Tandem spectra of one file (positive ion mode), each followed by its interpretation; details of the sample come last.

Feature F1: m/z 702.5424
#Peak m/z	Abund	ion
89.0621	85
111.1177	13	C8H15+
127.1483	14	C9H19+
133.0865	100
134.0912	17
177.1138	68
183.2134	17
184.0390	12
184.0758	93
221.1395	14
227.2353	18	C15H31O+
337.1113	14
365.1393	48
407.0592	49
503.3148	13	C26H48O7P+
685.5146	56	C39H74O7P+ loss of NH3
686.5165	18
702.5401	52	C39H77NO7P+ (precursor)
Result: Level 4: C39H77NO7P+. Observed at 7.5 min.

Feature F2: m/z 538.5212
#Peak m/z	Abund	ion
236.2383	6	C16H30N+
252.2716	17	C17H34N+
264.2695	100	C18H34N+
265.2729	30
282.2796	23	C18H36NO+
283.2851	5
291.8058	4
318.7916	8
336.8051	20
337.8083	6
354.8127	8
363.7916	9
381.8029	27
408.7911	8
426.8009	23
444.8087	5
453.7815	5
489.8068	12
Result: [M+H]+ of Cer 18:1;O2/16:0, C34H67NO3 (rule-based lipid annotation). Observed at 10.9 min.

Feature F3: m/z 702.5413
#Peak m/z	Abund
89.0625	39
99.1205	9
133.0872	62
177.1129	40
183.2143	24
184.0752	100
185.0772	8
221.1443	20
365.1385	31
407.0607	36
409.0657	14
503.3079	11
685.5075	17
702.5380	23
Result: Precursor ion composition C39H77NO7P+; no structure assigned. Observed at 7.6 min.

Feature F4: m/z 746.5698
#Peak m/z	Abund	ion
89.0602	50	C4H9O2+
127.1486	19	C9H19+
133.0869	100	C6H13O3+
177.1140	72	C8H17O4+
221.1400	22	C10H21O5+
729.5308	19	C37H77O13+ loss of NH3
746.5726	55	C37H80NO13+ (precursor)
Result: Ion C37H80NO13+, likely [M+NH4]+ of C37H76O13; structure open. Observed at 7.4 min.
Ranked candidates for C37H76O13 [M+NH4]+: CCCCCCCCCCCCCOCCOCCOCCOCCOCCOCCOCCOCCOCCOCCOCCOCCO (0.34); CC(C)CCCCCCCCCCOCCOCCOCCOCCOCCOCCOCCOCCOCCOCCOCCOCCO (0.06); something else (0.60)

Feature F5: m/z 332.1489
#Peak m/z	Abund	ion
105.0346	31	C7H5O+ benzoyl
106.0379	5
149.0137	4
149.0614	100	C9H9O2+
150.0629	11
189.0056	4
Result: Best structure, with high confidence: Diethylene glycol dibenzoate, O=C(OCCOCCOC(=O)c1ccccc1)c1ccccc1 (C18H18O5, [M+NH4]+). Likely class: Benzene and substituted derivatives. Observed at 7.7 min.
Ranked candidates for C18H18O5 [M+NH4]+: Diethylene glycol dibenzoate, O=C(OCCOCCOC(=O)c1ccccc1)c1ccccc1 (0.97); something else (0.03)

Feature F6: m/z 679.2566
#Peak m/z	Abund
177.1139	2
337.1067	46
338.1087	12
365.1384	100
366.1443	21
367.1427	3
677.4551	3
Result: No annotation. Observed at 7.1 min.

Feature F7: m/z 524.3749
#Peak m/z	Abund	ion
86.0989	5
104.1086	26	C5H14NO+
125.0018	7	C2H6O4P+
184.0747	100
185.0780	8
258.1108	5
341.3063	9	C21H41O3+
506.3575	4	C26H53NO6P+ loss of H2O
521.3099	3
524.3740	23	C26H55NO7P+ (precursor)
Result: LPC 18:0, C26H54NO7P, [M+H]+ (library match). Branching and the place of the chain on the backbone are not determined. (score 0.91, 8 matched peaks). Observed at 7.2 min.

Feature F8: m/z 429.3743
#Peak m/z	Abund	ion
135.0801	5	C9H11O+
137.0961	5	C9H13O+
149.0960	9	C10H13O+
163.1120	9	C11H15O+
164.0844	13
165.0921	100	C10H13O2+
166.0953	6
175.1110	4	C12H15O+
177.0910	13	C11H13O2+
177.1287	6	C12H17O+
179.1058	2
187.1115	4
191.1074	13	C12H15O2+
205.1241	15	C13H17O2+
219.1403	7	C14H19O2+
233.1571	2
261.1837	2
429.3732	11	C29H49O2+ (precursor)
Result: Ion C29H49O2+, likely [M+H]+ of C29H48O2; structure open. Likely class: Prenol lipids. Observed at 10.6 min.
Ranked candidates for C29H48O2 [M+H]+: C=C(C)CCCC(C)CCCC(C)CCCC1(C)CCc2c(C)c(O)c(C)c(C)c2O1 (0.30); C=C(C)C(CCC(C)CCCC(C)C)CCC1(C)CCc2c(C)c(O)c(C)c(C)c2O1 (0.03); something else (0.67)

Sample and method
Source: Homo sapiens
Mass spectrometer: maXis
Study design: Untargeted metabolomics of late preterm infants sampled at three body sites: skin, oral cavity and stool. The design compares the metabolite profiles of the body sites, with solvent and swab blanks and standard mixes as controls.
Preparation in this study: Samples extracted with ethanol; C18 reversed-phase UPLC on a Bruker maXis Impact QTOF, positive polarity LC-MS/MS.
Material: feces
Clinical group: healthy late preterm infant
Method: C18 RP-UPLC maXis Impact positive mode
MassIVE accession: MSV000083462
